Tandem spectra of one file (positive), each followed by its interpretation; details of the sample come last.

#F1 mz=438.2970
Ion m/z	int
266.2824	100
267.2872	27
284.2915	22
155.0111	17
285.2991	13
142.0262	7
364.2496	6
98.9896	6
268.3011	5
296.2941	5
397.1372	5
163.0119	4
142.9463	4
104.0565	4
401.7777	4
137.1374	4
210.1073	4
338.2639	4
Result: Ion formula C21H45NO6P+; adduct and structure open. Estimated probability 0.93. It comes off at 6.7 min.
Peaks:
  142.0262 = C2H9NO4P+
  266.2824 = C18H36N+
  296.2941 = C19H38NO+

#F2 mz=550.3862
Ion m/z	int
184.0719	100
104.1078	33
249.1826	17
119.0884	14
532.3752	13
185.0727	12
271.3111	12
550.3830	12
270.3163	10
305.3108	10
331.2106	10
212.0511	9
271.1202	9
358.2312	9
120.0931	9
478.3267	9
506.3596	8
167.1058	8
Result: Level 3: LPC 20:1 | C28H56NO7P | [M+H]+. It comes off at 7.3 min.
Peaks:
  104.1078 = C5H14NO+
  167.1058 = C10H15O2+
  184.0719 = C5H15NO4P+
  249.1826 = C16H25O2+
  270.3163 = C18H40N+
  478.3267 = C24H49NO6P+ (C4H8O lost)
  506.3596 = C26H53NO6P+ (C2H4O lost)
  532.3752 = C28H55NO6P+ (H2O lost)
  550.3830 = C28H57NO7P+ precursor

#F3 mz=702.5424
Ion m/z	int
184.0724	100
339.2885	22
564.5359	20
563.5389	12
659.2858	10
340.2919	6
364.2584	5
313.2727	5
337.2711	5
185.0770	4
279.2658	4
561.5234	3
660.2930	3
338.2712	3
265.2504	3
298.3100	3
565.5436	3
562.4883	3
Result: Ion formula C39H77NO7P+; adduct and structure open. Likely class: Glycerophospholipids. Estimated probability 1.00. It comes off at 8.0 min.
Peaks:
  184.0724 = C5H15NO4P+
  313.2727 = C19H37O3+
  337.2711 = C21H37O3+
  339.2885 = C21H39O3+
  364.2584 = C18H39NO4P+
  563.5389 = C37H71O3+
  564.5359 = C36H70NO3+

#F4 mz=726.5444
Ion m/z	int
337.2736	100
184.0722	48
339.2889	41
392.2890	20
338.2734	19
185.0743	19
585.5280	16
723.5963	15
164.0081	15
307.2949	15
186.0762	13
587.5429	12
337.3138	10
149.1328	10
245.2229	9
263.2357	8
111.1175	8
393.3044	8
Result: Ion formula C41H77NO7P+; adduct and structure open. Estimated probability 0.99. It comes off at 8.5 min.
Peaks:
  111.1175 = C8H15+
  149.1328 = C11H17+
  184.0722 = C5H15NO4P+
  263.2357 = C18H31O+
  337.2736 = C21H37O3+
  339.2889 = C21H39O3+
  392.2890 = C20H43NO4P+

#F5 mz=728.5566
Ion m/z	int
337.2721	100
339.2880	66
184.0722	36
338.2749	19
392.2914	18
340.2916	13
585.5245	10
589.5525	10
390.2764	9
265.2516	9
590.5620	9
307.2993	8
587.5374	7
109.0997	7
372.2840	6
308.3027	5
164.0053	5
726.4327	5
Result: Ion formula C41H79NO7P+; adduct and structure open. Estimated probability 1.00. It comes off at 8.5 min.
Peaks:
  109.0997 = C8H13+
  184.0722 = C5H15NO4P+
  265.2516 = C18H33O+
  307.2993 = C21H39O+
  337.2721 = C21H37O3+
  339.2880 = C21H39O3+
  585.5245 = C39H69O3+
  587.5374 = C39H71O3+
  589.5525 = C39H73O3+

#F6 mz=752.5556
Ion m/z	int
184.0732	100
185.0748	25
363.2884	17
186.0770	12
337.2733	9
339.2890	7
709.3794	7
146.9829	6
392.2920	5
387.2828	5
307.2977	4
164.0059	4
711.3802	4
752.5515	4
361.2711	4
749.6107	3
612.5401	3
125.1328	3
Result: Ion formula C43H79NO7P+; adduct and structure open. Estimated probability 0.93. It comes off at 9.1 min.
Peaks:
  146.9829 = C4H4O4P+
  184.0732 = C5H15NO4P+
  307.2977 = C21H39O+
  337.2733 = C21H37O3+
  339.2890 = C21H39O3+
  363.2884 = C23H39O3+
  752.5515 = C43H79NO7P+ precursor

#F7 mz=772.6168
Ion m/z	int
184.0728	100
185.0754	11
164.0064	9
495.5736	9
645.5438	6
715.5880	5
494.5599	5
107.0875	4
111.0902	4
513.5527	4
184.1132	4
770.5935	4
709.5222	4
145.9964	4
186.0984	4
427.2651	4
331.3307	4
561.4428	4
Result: ether phosphatidylcholine; PC O-36:2; C44H86NO7P; [M+H]+. It comes off at 12.4 min.
Peaks:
  184.0728 = C5H15NO4P+

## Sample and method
Sample origin: Homo sapiens
Instrument: maXis
Sample: dose: pH 6; material: cystic fibrosis sputum; clinical group: cystic fibrosis; treatment: culture in medium at set pH
Project: WinCF pH Experiment Dec 2015
